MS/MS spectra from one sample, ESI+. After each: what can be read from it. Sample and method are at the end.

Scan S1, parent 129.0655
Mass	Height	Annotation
101.0702	41	C4H9N2O+ (CO lost)
83.0598	437	C4H7N2+ (CH2O2 lost)
60.0437	999	C2H6NO+ (C3H3NO lost)
59.0591	749
43.0171	87	C2H3O+ (C3H6N2O lost)
42.0329	372	C2H4N+ (C3H5NO2 lost)
The ion is C5H9N2O2+. Estimated probability 1.00. Eluted at 11.5 min.

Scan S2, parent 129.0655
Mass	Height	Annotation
101.0721	38
87.0541	40
83.0596	486	C4H7N2+ (CH2O2 lost)
60.0434	676	C2H6NO+ (C3H3NO lost)
59.0599	999	C2H7N2+ (C3H2O2 lost)
46.0270	35
43.0173	44	C2H3O+ (C3H6N2O lost)
42.0328	779	C2H4N+ (C3H5NO2 lost)
The ion is C5H9N2O2+. Estimated probability 1.00. Eluted at 11.5 min.

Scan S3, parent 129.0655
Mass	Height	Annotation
83.0597	91	C4H7N2+ (CH2O2 lost)
60.0442	244	C2H6NO+ (C3H3NO lost)
59.0593	999	C2H7N2+ (C3H2O2 lost)
43.0175	447	C2H3O+ (C3H6N2O lost)
42.0330	894	C2H4N+ (C3H5NO2 lost)
The ion is C5H9N2O2+. Estimated probability 1.00. Eluted at 11.6 min.

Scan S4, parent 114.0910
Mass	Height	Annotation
55.0549	115	C4H7+ (C2H5NO lost)
44.0116	999
43.0535	190	C3H7+ (C3H5NO lost)
43.0172	71	C2H3O+ (C4H9N lost)
41.0378	518	C3H5+ (C3H7NO lost)
[M+H]+ of Caprolactam (C6H11NO); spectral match. O=C1CCCCCN1 Ambiguous: Cyclohexanone oxime (ON=C1CCCCC1) fits too. Eluted at 11.6 min.

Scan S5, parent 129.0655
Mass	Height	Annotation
87.0543	138	C3H7N2O+ (C2H2O lost)
83.0602	257	C4H7N2+ (CH2O2 lost)
60.0435	788	C2H6NO+ (C3H3NO lost)
59.0596	999	C2H7N2+ (C3H2O2 lost)
46.0288	45	CH4NO+ (C4H5NO lost)
43.0167	113	C2H3O+ (C3H6N2O lost)
42.0328	743	C2H4N+ (C3H5NO2 lost)
The ion is C5H9N2O2+. Estimated probability 1.00. Eluted at 11.6 min.

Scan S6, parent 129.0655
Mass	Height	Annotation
60.0439	335	C2H6NO+ (C3H3NO lost)
59.0602	465	C2H7N2+ (C3H2O2 lost)
43.0173	285	C2H3O+ (C3H6N2O lost)
42.0327	999	C2H4N+ (C3H5NO2 lost)
The ion is C5H9N2O2+. Estimated probability 1.00. Eluted at 11.3 min.

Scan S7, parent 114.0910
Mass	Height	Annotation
114.0903	999	C6H12NO+ precursor
96.0801	397	C6H10N+ (H2O lost)
81.0564	82
79.0531	918	C6H7+ (H2O + NH3 lost)
72.0796	232	C4H10N+ (C2H2O lost)
69.0692	752	C5H9+ (CH3NO lost)
68.0485	43	C4H6N+ (C2H6O lost)
67.0544	160	C5H7+ (CH5NO lost)
55.0538	576	C4H7+ (C2H5NO lost)
55.0166	177
44.0120	577	CH2NO+ (C5H10 lost)
43.0534	320	C3H7+ (C3H5NO lost)
41.0367	308
Best structure, with high confidence: Caprolactam, OC1=NCCCCC1 (C6H11NO, [M+H]+). Estimated probability 0.94. Eluted at 11.4 min.
Candidates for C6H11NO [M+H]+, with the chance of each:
  94% Caprolactam, OC1=NCCCCC1
  3% Cyclohexanone oxime, ON=C1CCCCC1
  3% something else

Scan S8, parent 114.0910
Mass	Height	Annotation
114.0903	999	C6H12NO+ precursor
97.0648	95	C6H9O+ (NH3 lost)
96.0814	178	C6H10N+ (H2O lost)
85.0532	44
79.0531	887	C6H7+ (H2O + NH3 lost)
77.0376	88
72.0793	168
69.0685	892
68.0464	60
57.0309	82
55.0540	251	C4H7+ (C2H5NO lost)
55.0160	362
46.0264	118
44.0121	899	CH2NO+ (C5H10 lost)
43.0533	862	C3H7+ (C3H5NO lost)
42.0323	120
41.0374	793
C6H11NO, seen as [M+H]+. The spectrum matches Caprolactam, C1CCCNC(=O)C1 (MSI level 2). The isomer Cyclohexanone oxime (ON=C1CCCCC1) fits about as well. Eluted at 11.7 min.

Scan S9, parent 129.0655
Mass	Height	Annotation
101.0694	81
87.0537	53
83.0601	319	C4H7N2+ (CH2O2 lost)
60.0435	674	C2H6NO+ (C3H3NO lost)
59.0592	999	C2H7N2+ (C3H2O2 lost)
43.0169	38
42.0325	526
The ion is C5H9N2O2+. Estimated probability 1.00. Eluted at 11.5 min.

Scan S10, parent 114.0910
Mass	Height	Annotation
114.0905	999	C6H12NO+ precursor
97.0648	274	C6H9O+ (NH3 lost)
96.0803	391	C6H10N+ (H2O lost)
86.0957	128	C5H12N+ (CO lost)
81.0572	58
79.0533	664	C6H7+ (H2O + NH3 lost)
72.0790	202
72.0435	52	C3H6NO+ (C3H6 lost)
69.0683	316
69.0357	26
68.0490	353	C4H6N+ (C2H6O lost)
67.0539	63	C5H7+ (CH5NO lost)
57.0320	59
55.0534	845	C4H7+ (C2H5NO lost)
55.0161	108
44.0480	55
44.0125	721	CH2NO+ (C5H10 lost)
43.0537	377	C3H7+ (C3H5NO lost)
42.0324	62
41.0382	317	C3H5+ (C3H7NO lost)
Best structure, with high confidence: Caprolactam, OC1=NCCCCC1 (C6H11NO, [M+H]+). Class: Lactams. Estimated probability 0.93. Eluted at 11.5 min.
Candidates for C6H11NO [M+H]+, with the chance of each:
  93% Caprolactam, OC1=NCCCCC1
  3% Cyclohexanone oxime, ON=C1CCCCC1
  4% something else

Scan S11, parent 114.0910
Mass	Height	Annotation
114.0901	999	C6H12NO+ precursor
97.0649	144	C6H9O+ (NH3 lost)
96.0800	448	C6H10N+ (H2O lost)
79.0527	452
77.0376	129
69.0687	752	C5H9+ (CH3NO lost)
67.0527	272
55.0535	675	C4H7+ (C2H5NO lost)
55.0181	90	C3H3O+ (C3H9N lost)
45.0357	33
44.0118	842
43.0534	606	C3H7+ (C3H5NO lost)
41.0381	364	C3H5+ (C3H7NO lost)
[M+H]+ of Caprolactam (C6H11NO); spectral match. O=C1CCCCCN1 The isomer Cyclohexanone oxime (ON=C1CCCCC1) fits about as well. Eluted at 11.6 min.

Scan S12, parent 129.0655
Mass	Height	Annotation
101.0694	115
87.0539	102
83.0598	396	C4H7N2+ (CH2O2 lost)
60.0434	526	C2H6NO+ (C3H3NO lost)
59.0592	999	C2H7N2+ (C3H2O2 lost)
43.0171	91	C2H3O+ (C3H6N2O lost)
42.0326	559
41.0371	42
The ion is C5H9N2O2+. Estimated probability 1.00. Eluted at 11.4 min.

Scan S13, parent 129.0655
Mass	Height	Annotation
101.0692	66
87.0540	53
83.0598	504	C4H7N2+ (CH2O2 lost)
60.0433	750	C2H6NO+ (C3H3NO lost)
59.0593	999	C2H7N2+ (C3H2O2 lost)
43.0171	110	C2H3O+ (C3H6N2O lost)
42.0325	755
The ion is C5H9N2O2+. Estimated probability 1.00. Eluted at 11.6 min.

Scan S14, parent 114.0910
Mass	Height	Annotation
114.0909	999	C6H12NO+ precursor
112.0760	100
96.0806	159	C6H10N+ (H2O lost)
86.0957	55	C5H12N+ (CO lost)
79.0528	218
77.0375	165
72.0802	144	C4H10N+ (C2H2O lost)
71.0845	132
69.0694	254	C5H9+ (CH3NO lost)
67.0541	83	C5H7+ (CH5NO lost)
55.0535	656	C4H7+ (C2H5NO lost)
55.0162	194
44.0118	780
43.0534	481	C3H7+ (C3H5NO lost)
42.0323	149
41.0373	169
[M+H]+, C6H11NO, O=C1CCCCCN1, Caprolactam [level 2] Alternative with the same formula: Cyclohexanone oxime (ON=C1CCCCC1). Eluted at 11.6 min.

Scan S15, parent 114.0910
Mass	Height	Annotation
114.0900	999	C6H12NO+ precursor
97.0647	50	C6H9O+ (NH3 lost)
96.0798	290	C6H10N+ (H2O lost)
86.0984	56
79.0530	743	C6H7+ (H2O + NH3 lost)
77.0345	121
72.0811	43	C4H10N+ (C2H2O lost)
69.0687	414	C5H9+ (CH3NO lost)
68.0487	81	C4H6N+ (C2H6O lost)
55.0527	294
55.0176	43	C3H3O+ (C3H9N lost)
53.0370	41
44.0479	66
44.0124	909	CH2NO+ (C5H10 lost)
43.0534	414	C3H7+ (C3H5NO lost)
41.0375	438	C3H5+ (C3H7NO lost)
[M+H]+, C6H11NO, O=C1CCCCCN1, Caprolactam [level 2] The spectrum does not separate it from Cyclohexanone oxime (ON=C1CCCCC1). Eluted at 11.5 min.

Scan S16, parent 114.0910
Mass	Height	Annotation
114.0900	637	C6H12NO+ precursor
97.0717	63
96.0799	172	C6H10N+ (H2O lost)
86.0956	249	C5H12N+ (CO lost)
79.0531	429	C6H7+ (H2O + NH3 lost)
72.0801	185	C4H10N+ (C2H2O lost)
71.0842	142
69.0689	767	C5H9+ (CH3NO lost)
68.0473	65
55.0537	999	C4H7+ (C2H5NO lost)
55.0168	160	C3H3O+ (C3H9N lost)
54.0334	209	C3H4N+ (C3H8O lost)
46.0270	66
44.0116	629
43.0536	670	C3H7+ (C3H5NO lost)
41.0368	692
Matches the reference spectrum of Caprolactam. Formula C6H11NO, ion [M+H]+, structure O=C1CCCCCN1. The spectrum does not separate it from Cyclohexanone oxime (ON=C1CCCCC1). Eluted at 11.4 min.

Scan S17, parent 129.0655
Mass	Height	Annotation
101.0689	76
87.0538	88
83.0597	339	C4H7N2+ (CH2O2 lost)
60.0435	744	C2H6NO+ (C3H3NO lost)
59.0592	999	C2H7N2+ (C3H2O2 lost)
43.0173	92	C2H3O+ (C3H6N2O lost)
42.0327	363	C2H4N+ (C3H5NO2 lost)
The ion is C5H9N2O2+. Estimated probability 1.00. Eluted at 11.4 min.

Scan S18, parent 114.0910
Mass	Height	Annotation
114.0909	893	C6H12NO+ precursor
96.0800	562	C6H10N+ (H2O lost)
79.0528	530
72.0811	176	C4H10N+ (C2H2O lost)
71.0492	180	C4H7O+ (C2H5N lost)
69.0693	999	C5H9+ (CH3NO lost)
69.0473	116
68.0489	313	C4H6N+ (C2H6O lost)
67.0534	197	C5H7+ (CH5NO lost)
55.0526	335
44.0498	107	C2H6N+ (C4H6O lost)
44.0118	551
43.0535	809	C3H7+ (C3H5NO lost)
42.0328	54	C2H4N+ (C4H8O lost)
41.0374	685
Best structure, with high confidence: Caprolactam, OC1=NCCCCC1 (C6H11NO, [M+H]+). Class: Lactams. Estimated probability 0.92. Eluted at 11.6 min.
Candidates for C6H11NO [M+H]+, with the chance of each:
  92% Caprolactam, OC1=NCCCCC1
  3% Cyclohexanone oxime, ON=C1CCCCC1
  5% something else

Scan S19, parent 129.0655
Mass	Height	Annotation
60.0429	486
59.0597	937	C2H7N2+ (C3H2O2 lost)
46.0291	44	CH4NO+ (C4H5NO lost)
43.0174	361	C2H3O+ (C3H6N2O lost)
42.0328	999	C2H4N+ (C3H5NO2 lost)
The ion is C5H9N2O2+. Estimated probability 1.00. Eluted at 11.5 min.

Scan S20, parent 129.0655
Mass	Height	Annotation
87.0543	77	C3H7N2O+ (C2H2O lost)
60.0435	643	C2H6NO+ (C3H3NO lost)
59.0596	999	C2H7N2+ (C3H2O2 lost)
43.0173	531	C2H3O+ (C3H6N2O lost)
42.0327	923	C2H4N+ (C3H5NO2 lost)
The ion is C5H9N2O2+. Estimated probability 1.00. Eluted at 11.5 min.

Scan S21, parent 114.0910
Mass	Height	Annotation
114.0899	975	C6H12NO+ precursor
97.0681	174
96.0798	443	C6H10N+ (H2O lost)
81.0564	70
79.0539	771	C6H7+ (H2O + NH3 lost)
70.0649	285	C4H8N+ (C2H4O lost)
69.0696	819	C5H9+ (CH3NO lost)
67.0527	222
55.0518	241
54.0333	532	C3H4N+ (C3H8O lost)
44.0125	999	CH2NO+ (C5H10 lost)
43.0535	876	C3H7+ (C3H5NO lost)
42.0323	171
41.0368	414
Best structure, with high confidence: Caprolactam, OC1=NCCCCC1 (C6H11NO, [M+H]+). Estimated probability 0.92. Eluted at 11.4 min.
Candidates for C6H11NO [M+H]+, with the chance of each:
  92% Caprolactam, OC1=NCCCCC1
  3% Cyclohexanone oxime, ON=C1CCCCC1
  5% something else

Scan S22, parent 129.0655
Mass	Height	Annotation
101.0695	106
87.0538	56
83.0601	454	C4H7N2+ (CH2O2 lost)
60.0435	999	C2H6NO+ (C3H3NO lost)
59.0595	963	C2H7N2+ (C3H2O2 lost)
42.0326	610
The ion is C5H9N2O2+. Estimated probability 1.00. Eluted at 11.3 min.

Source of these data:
Organism or sample type: Penicillium atrosanguineum
Acquired on: 6545 Q-TOF LC/MS
Preparation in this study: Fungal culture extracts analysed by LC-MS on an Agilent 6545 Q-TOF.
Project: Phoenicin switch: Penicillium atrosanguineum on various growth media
Tags: Penicillium, atrosanguineum, carbon-sources
